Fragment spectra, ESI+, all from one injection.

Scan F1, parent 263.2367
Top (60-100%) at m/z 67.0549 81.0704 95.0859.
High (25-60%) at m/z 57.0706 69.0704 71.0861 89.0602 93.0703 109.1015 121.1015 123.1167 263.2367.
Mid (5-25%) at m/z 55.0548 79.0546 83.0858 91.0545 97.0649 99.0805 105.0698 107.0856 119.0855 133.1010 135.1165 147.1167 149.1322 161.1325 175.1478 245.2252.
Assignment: The ion is C18H31O+. (p = 1.00). tR 7.3 min.
Assigned peaks: 263.2367 = C18H31O+ precursor | 175.1478 = C13H19+ (C5H12O lost) | 161.1325 = C12H17+ | 149.1322 = C11H17+ | 147.1167 = C11H15+ | 135.1165 = C10H15+ | 133.1010 = C10H13+ | 123.1167 = C9H15+ | 121.1015 = C9H13+ | 119.0855 = C9H11+ | 109.1015 = C8H13+ | 107.0856 = C8H11+ | 105.0698 = C8H9+ | 99.0805 = C6H11O+ | 97.0649 = C6H9O+ | 95.0859 = C7H11+ | 93.0703 = C7H9+ | 91.0545 = C7H7+ | 83.0858 = C6H11+ | 81.0704 = C6H9+ | 79.0546 = C6H7+ | 71.0861 = C5H11+ | 69.0704 = C5H9+ | 67.0549 = C5H7+ | 57.0706 = C4H9+ | 55.0548 = C4H7+

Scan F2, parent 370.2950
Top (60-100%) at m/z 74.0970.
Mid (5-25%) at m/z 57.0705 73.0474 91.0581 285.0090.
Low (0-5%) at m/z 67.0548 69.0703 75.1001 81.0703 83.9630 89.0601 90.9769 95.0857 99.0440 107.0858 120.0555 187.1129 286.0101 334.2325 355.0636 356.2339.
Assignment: The ion is C21H40NO4+. (p = 0.99). tR 7.4 min.
Assigned peaks: 57.0705 = C4H9+

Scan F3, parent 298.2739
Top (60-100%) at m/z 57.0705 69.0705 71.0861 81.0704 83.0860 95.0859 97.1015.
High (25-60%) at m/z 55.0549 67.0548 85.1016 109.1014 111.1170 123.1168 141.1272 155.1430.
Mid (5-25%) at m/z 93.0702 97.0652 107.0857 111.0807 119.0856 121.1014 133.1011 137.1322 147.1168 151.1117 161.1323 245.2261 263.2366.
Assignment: The ion is C18H36NO2+. (p = 1.00). tR 7.5 min.
Assigned peaks: 161.1323 = C12H17+ | 155.1430 = C10H19O+ | 151.1117 = C10H15O+ | 147.1168 = C11H15+ | 141.1272 = C9H17O+ | 137.1322 = C10H17+ | 133.1011 = C10H13+ | 123.1168 = C9H15+ | 121.1014 = C9H13+ | 119.0856 = C9H11+ | 111.1170 = C8H15+ | 111.0807 = C7H11O+ | 109.1014 = C8H13+ | 107.0857 = C8H11+ | 97.1015 = C7H13+ | 97.0652 = C6H9O+ | 95.0859 = C7H11+ | 93.0702 = C7H9+ | 85.1016 = C6H13+ | 83.0860 = C6H11+ | 81.0704 = C6H9+ | 71.0861 = C5H11+ | 69.0705 = C5H9+ | 67.0548 = C5H7+ | 57.0705 = C4H9+ | 55.0549 = C4H7+

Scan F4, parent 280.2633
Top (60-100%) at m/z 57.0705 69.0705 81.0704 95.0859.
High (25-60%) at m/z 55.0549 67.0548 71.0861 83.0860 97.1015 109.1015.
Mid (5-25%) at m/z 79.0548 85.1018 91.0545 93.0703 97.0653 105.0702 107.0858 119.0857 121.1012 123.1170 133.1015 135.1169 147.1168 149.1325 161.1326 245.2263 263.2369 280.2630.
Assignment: The ion is C18H34NO+. Likely class: Fatty Acyls. (p = 1.00). tR 7.5 min.
Assigned peaks: 280.2630 = C18H34NO+ precursor | 263.2369 = C18H31O+ (NH3 lost) | 245.2263 = C18H29+ (H2O + NH3 lost) | 149.1325 = C11H17+ | 147.1168 = C11H15+ | 135.1169 = C10H15+ | 133.1015 = C10H13+ | 123.1170 = C9H15+ | 121.1012 = C9H13+ | 119.0857 = C9H11+ | 109.1015 = C8H13+ | 107.0858 = C8H11+ | 105.0702 = C8H9+ | 97.1015 = C7H13+ | 97.0653 = C6H9O+ | 95.0859 = C7H11+ | 93.0703 = C7H9+ | 91.0545 = C7H7+ | 85.1018 = C6H13+ | 83.0860 = C6H11+ | 81.0704 = C6H9+ | 79.0548 = C6H7+ | 71.0861 = C5H11+ | 69.0705 = C5H9+ | 67.0548 = C5H7+ | 57.0705 = C4H9+ | 55.0549 = C4H7+

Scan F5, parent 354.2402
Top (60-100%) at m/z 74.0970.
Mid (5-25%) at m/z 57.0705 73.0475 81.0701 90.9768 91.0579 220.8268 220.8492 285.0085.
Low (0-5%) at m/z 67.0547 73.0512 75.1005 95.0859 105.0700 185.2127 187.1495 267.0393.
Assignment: The ion is C18H37KNO3+. This ion alone may not settle the call. (p = 0.96). tR 7.5 min.
Assigned peaks: 81.0701 = C6H9+ | 74.0970 = C4H12N+ | 57.0705 = C4H9+

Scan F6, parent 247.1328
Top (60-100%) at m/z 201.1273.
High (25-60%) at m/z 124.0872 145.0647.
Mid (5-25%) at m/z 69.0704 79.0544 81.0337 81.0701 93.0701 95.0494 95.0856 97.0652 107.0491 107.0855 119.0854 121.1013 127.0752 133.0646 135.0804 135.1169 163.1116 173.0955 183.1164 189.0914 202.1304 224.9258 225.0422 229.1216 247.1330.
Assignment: The ion is C15H19O3+. (p = 1.00). tR 7.5 min.
Assigned peaks: 247.1330 = C15H19O3+ precursor | 201.1273 = C14H17O+ (CH2O2 lost) | 189.0914 = C12H13O2+ (C3H6O lost) | 163.1116 = C11H15O+ (C4H4O2 lost) | 145.0647 = C10H9O+ | 135.1169 = C10H15+ | 135.0804 = C9H11O+ | 133.0646 = C9H9O+ | 127.0752 = C7H11O2+ | 121.1013 = C9H13+ | 119.0854 = C9H11+ | 107.0855 = C8H11+ | 107.0491 = C7H7O+ | 97.0652 = C6H9O+ | 95.0856 = C7H11+ | 95.0494 = C6H7O+ | 93.0701 = C7H9+ | 81.0701 = C6H9+ | 81.0337 = C5H5O+ | 79.0544 = C6H7+ | 69.0704 = C5H9+

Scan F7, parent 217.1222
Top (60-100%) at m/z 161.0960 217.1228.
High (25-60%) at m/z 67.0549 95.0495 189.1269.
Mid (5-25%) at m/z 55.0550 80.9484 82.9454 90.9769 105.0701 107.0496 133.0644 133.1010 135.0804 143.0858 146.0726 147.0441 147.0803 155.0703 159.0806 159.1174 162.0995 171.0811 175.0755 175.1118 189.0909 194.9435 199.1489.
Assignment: The ion is C14H17O2+. (p = 0.99). tR 7.5 min.
Assigned peaks: 217.1228 = C14H17O2+ precursor | 189.0909 = C12H13O2+ (C2H4 lost) | 175.1118 = C12H15O+ (C2H2O lost) | 175.0755 = C11H11O2+ (C3H6 lost) | 171.0811 = C12H11O+ (C2H6O lost) | 161.0960 = C11H13O+ (C3H4O lost) | 159.1174 = C12H15+ (C2H2O2 lost) | 159.0806 = C11H11O+ (C3H6O lost) | 147.0803 = C10H11O+ (C4H6O lost) | 147.0441 = C9H7O2+ (C5H10 lost) | 143.0858 = C11H11+ (C3H6O2 lost) | 135.0804 = C9H11O+ (C5H6O lost) | 133.1010 = C10H13+ (C4H4O2 lost) | 133.0644 = C9H9O+ (C5H8O lost) | 107.0496 = C7H7O+ | 105.0701 = C8H9+ | 95.0495 = C6H7O+ | 67.0549 = C5H7+ | 55.0550 = C4H7+

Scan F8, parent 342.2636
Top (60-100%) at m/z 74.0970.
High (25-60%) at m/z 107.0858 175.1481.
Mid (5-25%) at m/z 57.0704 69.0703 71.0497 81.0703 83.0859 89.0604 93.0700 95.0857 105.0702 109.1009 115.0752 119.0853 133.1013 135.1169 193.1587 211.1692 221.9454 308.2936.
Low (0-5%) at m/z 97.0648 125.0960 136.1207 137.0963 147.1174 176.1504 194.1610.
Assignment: The ion is C19H36NO4+. (p = 0.99). tR 7.5 min.
Assigned peaks: 211.1692 = C13H23O2+ | 193.1587 = C13H21O+ | 175.1481 = C13H19+ | 147.1174 = C11H15+ | 137.0963 = C9H13O+ | 135.1169 = C10H15+ | 133.1013 = C10H13+ | 125.0960 = C8H13O+ | 119.0853 = C9H11+ | 115.0752 = C6H11O2+ | 109.1009 = C8H13+ | 107.0858 = C8H11+ | 105.0702 = C8H9+ | 95.0857 = C7H11+ | 93.0700 = C7H9+ | 83.0859 = C6H11+ | 81.0703 = C6H9+ | 71.0497 = C4H7O+ | 69.0703 = C5H9+ | 57.0704 = C4H9+

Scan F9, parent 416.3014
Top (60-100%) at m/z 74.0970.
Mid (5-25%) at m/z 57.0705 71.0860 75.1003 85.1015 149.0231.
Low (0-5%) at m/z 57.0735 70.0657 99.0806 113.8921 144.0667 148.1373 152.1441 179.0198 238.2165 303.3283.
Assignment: The ion is C22H42NO6+. (p = 0.92). tR 7.6 min.
Assigned peaks: 238.2165 = C15H28NO+ | 149.0231 = C8H5O3+ | 99.0806 = C6H11O+ | 85.1015 = C6H13+ | 74.0970 = C4H12N+ | 71.0860 = C5H11+ | 57.0705 = C4H9+

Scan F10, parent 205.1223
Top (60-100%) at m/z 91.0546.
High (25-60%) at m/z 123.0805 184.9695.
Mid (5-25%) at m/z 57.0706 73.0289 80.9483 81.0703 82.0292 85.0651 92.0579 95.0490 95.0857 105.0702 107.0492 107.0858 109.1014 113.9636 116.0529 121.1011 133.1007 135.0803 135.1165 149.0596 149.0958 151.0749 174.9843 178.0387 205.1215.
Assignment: The ion is C13H17O2+. (p = 1.00). tR 7.6 min.
Assigned peaks: 205.1215 = C13H17O2+ precursor | 149.0958 = C10H13O+ (C3H4O lost) | 149.0596 = C9H9O2+ (C4H8 lost) | 135.1165 = C10H15+ (C3H2O2 lost) | 135.0803 = C9H11O+ (C4H6O lost) | 133.1007 = C10H13+ (C3H4O2 lost) | 123.0805 = C8H11O+ (C5H6O lost) | 121.1011 = C9H13+ (C4H4O2 lost) | 109.1014 = C8H13+ (C5H4O2 lost) | 107.0858 = C8H11+ (C5H6O2 lost) | 107.0492 = C7H7O+ (C6H10O lost) | 105.0702 = C8H9+ | 95.0857 = C7H11+ | 95.0490 = C6H7O+ | 91.0546 = C7H7+ | 85.0651 = C5H9O+ | 81.0703 = C6H9+ | 73.0289 = C3H5O2+ | 57.0706 = C4H9+

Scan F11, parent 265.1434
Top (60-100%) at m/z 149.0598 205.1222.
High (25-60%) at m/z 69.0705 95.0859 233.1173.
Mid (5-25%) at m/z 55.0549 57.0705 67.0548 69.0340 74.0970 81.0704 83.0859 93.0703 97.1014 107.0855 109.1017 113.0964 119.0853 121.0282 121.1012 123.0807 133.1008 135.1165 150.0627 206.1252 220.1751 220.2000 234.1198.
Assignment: C15H21O4+; most likely C15H20O4 as [M+H]+. No structure assigned. Likely class: Organooxygen compounds. (p = 0.98). tR 7.7 min.
Assigned peaks: 233.1173 = C14H17O3+ (CH4O lost) | 205.1222 = C13H17O2+ (C2H4O2 lost) | 149.0598 = C9H9O2+ | 135.1165 = C10H15+ | 133.1008 = C10H13+ | 123.0807 = C8H11O+ | 121.1012 = C9H13+ | 121.0282 = C7H5O2+ | 119.0853 = C9H11+ | 113.0964 = C7H13O+ | 109.1017 = C8H13+ | 107.0855 = C8H11+ | 97.1014 = C7H13+ | 95.0859 = C7H11+ | 93.0703 = C7H9+ | 83.0859 = C6H11+ | 81.0704 = C6H9+ | 69.0705 = C5H9+ | 69.0340 = C4H5O+ | 67.0548 = C5H7+ | 57.0705 = C4H9+ | 55.0549 = C4H7+

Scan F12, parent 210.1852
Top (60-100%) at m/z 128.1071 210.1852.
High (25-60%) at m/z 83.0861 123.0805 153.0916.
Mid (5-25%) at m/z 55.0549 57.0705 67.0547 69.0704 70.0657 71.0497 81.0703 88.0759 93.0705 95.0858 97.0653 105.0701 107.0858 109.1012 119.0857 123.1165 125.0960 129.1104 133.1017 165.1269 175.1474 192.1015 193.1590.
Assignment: The ion is C13H24NO+. (p = 0.99). tR 7.7 min.
Assigned peaks: 210.1852 = C13H24NO+ precursor | 193.1590 = C13H21O+ (NH3 lost) | 133.1017 = C10H13+ (C3H11NO lost) | 125.0960 = C8H13O+ (C5H11N lost) | 123.1165 = C9H15+ (C4H9NO lost) | 123.0805 = C8H11O+ (C5H13N lost) | 109.1012 = C8H13+ | 107.0858 = C8H11+ | 105.0701 = C8H9+ | 97.0653 = C6H9O+ | 95.0858 = C7H11+ | 93.0705 = C7H9+ | 83.0861 = C6H11+ | 81.0703 = C6H9+ | 71.0497 = C4H7O+ | 69.0704 = C5H9+ | 67.0547 = C5H7+ | 57.0705 = C4H9+ | 55.0549 = C4H7+

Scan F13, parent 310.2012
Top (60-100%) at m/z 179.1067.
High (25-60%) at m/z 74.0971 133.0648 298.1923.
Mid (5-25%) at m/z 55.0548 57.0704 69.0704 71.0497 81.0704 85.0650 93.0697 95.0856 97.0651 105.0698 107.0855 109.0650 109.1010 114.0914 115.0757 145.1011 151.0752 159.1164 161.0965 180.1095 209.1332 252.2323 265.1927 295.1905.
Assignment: The ion is C17H28NO4+. (p = 0.98). tR 7.7 min.
Assigned peaks: 209.1332 = C16H17+ | 179.1067 = C11H15O2+ | 161.0965 = C11H13O+ | 159.1164 = C12H15+ | 151.0752 = C9H11O2+ | 145.1011 = C11H13+ | 133.0648 = C9H9O+ | 115.0757 = C6H11O2+ | 109.1010 = C8H13+ | 109.0650 = C7H9O+ | 107.0855 = C8H11+ | 105.0698 = C8H9+ | 97.0651 = C6H9O+ | 95.0856 = C7H11+ | 93.0697 = C7H9+ | 85.0650 = C5H9O+ | 81.0704 = C6H9+ | 71.0497 = C4H7O+ | 69.0704 = C5H9+ | 57.0704 = C4H9+ | 55.0548 = C4H7+

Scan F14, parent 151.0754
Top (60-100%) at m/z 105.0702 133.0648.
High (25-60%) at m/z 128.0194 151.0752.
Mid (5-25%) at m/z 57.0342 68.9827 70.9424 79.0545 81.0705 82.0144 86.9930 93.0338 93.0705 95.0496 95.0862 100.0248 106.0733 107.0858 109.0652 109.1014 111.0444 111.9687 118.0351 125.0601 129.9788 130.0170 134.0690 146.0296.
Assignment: The ion is C9H11O2+. (p = 1.00). tR 7.7 min.
Assigned peaks: 151.0752 = C9H11O2+ precursor | 133.0648 = C9H9O+ (H2O lost) | 125.0601 = C7H9O2+ (C2H2 lost) | 111.0444 = C6H7O2+ (C3H4 lost) | 109.0652 = C7H9O+ (C2H2O lost) | 107.0858 = C8H11+ (CO2 lost) | 105.0702 = C8H9+ (CH2O2 lost) | 95.0862 = C7H11+ (C2O2 lost) | 95.0496 = C6H7O+ (C3H4O lost) | 93.0705 = C7H9+ (C2H2O2 lost) | 93.0338 = C6H5O+ (C3H6O lost) | 81.0705 = C6H9+ (C3H2O2 lost) | 79.0545 = C6H7+ (C3H4O2 lost) | 57.0342 = C3H5O+ (C6H6O lost)

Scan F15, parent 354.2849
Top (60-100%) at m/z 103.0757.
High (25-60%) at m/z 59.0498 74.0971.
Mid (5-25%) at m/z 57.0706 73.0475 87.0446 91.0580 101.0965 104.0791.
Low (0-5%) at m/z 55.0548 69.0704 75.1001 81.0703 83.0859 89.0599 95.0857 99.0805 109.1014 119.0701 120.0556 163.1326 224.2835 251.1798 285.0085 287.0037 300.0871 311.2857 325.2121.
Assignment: The ion is C17H40NO6+. Likely class: Organooxygen compounds. (p = 0.99). tR 7.7 min.
Assigned peaks: 103.0757 = C5H11O2+ | 101.0965 = C6H13O+ | 89.0599 = C4H9O2+ | 87.0446 = C4H7O2+ | 59.0498 = C3H7O+ | 57.0706 = C4H9+ | 55.0548 = C4H7+

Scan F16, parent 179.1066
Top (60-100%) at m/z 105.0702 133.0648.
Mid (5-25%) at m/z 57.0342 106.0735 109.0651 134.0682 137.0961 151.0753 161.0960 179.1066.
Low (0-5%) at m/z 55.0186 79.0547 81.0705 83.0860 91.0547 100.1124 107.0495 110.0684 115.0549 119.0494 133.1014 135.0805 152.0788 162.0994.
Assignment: The ion is C11H15O2+. (p = 1.00) May be an in-source fragment of F13. tR 7.7 min.
Assigned peaks: 179.1066 = C11H15O2+ precursor | 161.0960 = C11H13O+ (H2O lost) | 151.0753 = C9H11O2+ (C2H4 lost) | 137.0961 = C9H13O+ (C2H2O lost) | 133.0648 = C9H9O+ (C2H6O lost) | 109.0651 = C7H9O+ (C4H6O lost) | 105.0702 = C8H9+ (C3H6O2 lost) | 57.0342 = C3H5O+

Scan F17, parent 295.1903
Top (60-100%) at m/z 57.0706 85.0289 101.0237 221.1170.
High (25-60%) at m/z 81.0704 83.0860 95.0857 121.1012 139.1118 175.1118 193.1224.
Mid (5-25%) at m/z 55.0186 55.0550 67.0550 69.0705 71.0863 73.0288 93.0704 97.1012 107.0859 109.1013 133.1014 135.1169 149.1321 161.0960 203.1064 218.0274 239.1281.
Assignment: The ion is C17H27O4+. (p = 1.00). tR 7.7 min.
Assigned peaks: 239.1281 = C13H19O4+ (C4H8 lost) | 221.1170 = C13H17O3+ (C4H10O lost) | 193.1224 = C12H17O2+ | 175.1118 = C12H15O+ | 161.0960 = C11H13O+ | 149.1321 = C11H17+ | 139.1118 = C9H15O+ | 135.1169 = C10H15+ | 133.1014 = C10H13+ | 121.1012 = C9H13+ | 109.1013 = C8H13+ | 107.0859 = C8H11+ | 101.0237 = C4H5O3+ | 97.1012 = C7H13+ | 95.0857 = C7H11+ | 93.0704 = C7H9+ | 85.0289 = C4H5O2+ | 83.0860 = C6H11+ | 81.0704 = C6H9+ | 73.0288 = C3H5O2+ | 71.0863 = C5H11+ | 69.0705 = C5H9+ | 67.0550 = C5H7+ | 57.0706 = C4H9+ | 55.0550 = C4H7+ | 55.0186 = C3H3O+

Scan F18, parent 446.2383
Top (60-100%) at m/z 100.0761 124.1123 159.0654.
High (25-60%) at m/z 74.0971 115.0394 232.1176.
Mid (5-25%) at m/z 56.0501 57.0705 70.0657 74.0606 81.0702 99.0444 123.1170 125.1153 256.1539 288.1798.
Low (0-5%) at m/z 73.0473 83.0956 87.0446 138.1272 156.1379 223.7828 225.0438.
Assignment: The ion is C21H36NO9+. (p = 0.91). tR 7.9 min.
Assigned peaks: 159.0654 = C7H11O4+ | 124.1123 = C8H14N+ | 123.1170 = C9H15+ | 115.0394 = C5H7O3+ | 100.0761 = C5H10NO+ | 99.0444 = C5H7O2+ | 81.0702 = C6H9+ | 74.0971 = C4H12N+ | 74.0606 = C3H8NO+ | 70.0657 = C4H8N+ | 57.0705 = C4H9+ | 56.0501 = C3H6N+

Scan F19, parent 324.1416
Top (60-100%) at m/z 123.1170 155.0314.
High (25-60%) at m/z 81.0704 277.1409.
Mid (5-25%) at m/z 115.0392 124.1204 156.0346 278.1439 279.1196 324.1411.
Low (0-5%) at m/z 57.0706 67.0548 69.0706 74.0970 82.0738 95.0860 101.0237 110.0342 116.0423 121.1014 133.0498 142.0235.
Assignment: C14H23NNaO6+; most likely C14H23NO6 as [M+Na]+. No structure assigned. (p = 0.97). tR 8.0 min.
Assigned peaks: 324.1411 = C14H23NNaO6+ precursor | 155.0314 = C5H8NaO4+ | 133.0498 = C5H9O4+ | 123.1170 = C9H15+ | 115.0392 = C5H7O3+ | 95.0860 = C7H11+ | 81.0704 = C6H9+ | 67.0548 = C5H7+

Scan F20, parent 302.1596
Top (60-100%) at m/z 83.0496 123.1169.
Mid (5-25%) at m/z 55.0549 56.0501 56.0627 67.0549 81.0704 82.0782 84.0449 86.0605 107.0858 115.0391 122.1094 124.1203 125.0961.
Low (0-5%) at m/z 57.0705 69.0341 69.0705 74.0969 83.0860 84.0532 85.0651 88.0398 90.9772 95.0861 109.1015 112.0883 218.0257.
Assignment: The ion is C14H24NO6+. (p = 0.96). tR 8.0 min.
Assigned peaks: 125.0961 = C8H13O+ | 123.1169 = C9H15+ | 115.0391 = C5H7O3+ | 107.0858 = C8H11+ | 86.0605 = C4H8NO+ | 84.0449 = C4H6NO+ | 83.0496 = C5H7O+ | 81.0704 = C6H9+ | 67.0549 = C5H7+ | 56.0501 = C3H6N+ | 55.0549 = C4H7+

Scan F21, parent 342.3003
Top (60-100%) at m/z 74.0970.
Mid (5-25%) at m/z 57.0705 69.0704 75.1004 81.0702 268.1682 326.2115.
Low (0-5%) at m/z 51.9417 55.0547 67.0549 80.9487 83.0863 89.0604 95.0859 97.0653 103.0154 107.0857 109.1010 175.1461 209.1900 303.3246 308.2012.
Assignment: The ion is C20H40NO3+. (p = 1.00). tR 8.0 min.
Assigned peaks: 109.1010 = C8H13+ | 81.0702 = C6H9+ | 74.0970 = C4H12N+ | 69.0704 = C5H9+ | 57.0705 = C4H9+

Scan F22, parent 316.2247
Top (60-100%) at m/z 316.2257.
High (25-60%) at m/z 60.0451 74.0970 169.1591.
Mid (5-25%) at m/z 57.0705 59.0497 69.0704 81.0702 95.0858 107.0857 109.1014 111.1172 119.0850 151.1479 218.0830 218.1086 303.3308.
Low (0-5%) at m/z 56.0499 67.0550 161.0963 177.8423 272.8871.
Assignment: The ion is C18H31NNaO2+. This ion alone may not settle the call. (p = 0.97). tR 8.2 min.
Assigned peaks: 316.2257 = C18H31NNaO2+ precursor | 169.1591 = C11H21O+ | 161.0963 = C11H13O+ | 151.1479 = C11H19+ | 119.0850 = C9H11+ | 111.1172 = C8H15+ | 109.1014 = C8H13+ | 107.0857 = C8H11+ | 95.0858 = C7H11+ | 81.0702 = C6H9+ | 74.0970 = C4H12N+ | 69.0704 = C5H9+ | 67.0550 = C5H7+ | 60.0451 = C2H6NO+ | 59.0497 = C3H7O+ | 57.0705 = C4H9+ | 56.0499 = C3H6N+

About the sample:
Source given for the study: environmental samples
Instrument: Q Exactive HF
Study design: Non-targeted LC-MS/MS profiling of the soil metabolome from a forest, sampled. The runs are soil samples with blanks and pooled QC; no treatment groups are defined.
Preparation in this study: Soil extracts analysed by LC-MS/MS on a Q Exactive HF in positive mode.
Material: forest soil
Setting: forest
Method: positive mode LC-MS/MS, Q Exactive HF
Title: Tuebingen Forest Soil Meta-Metabolome
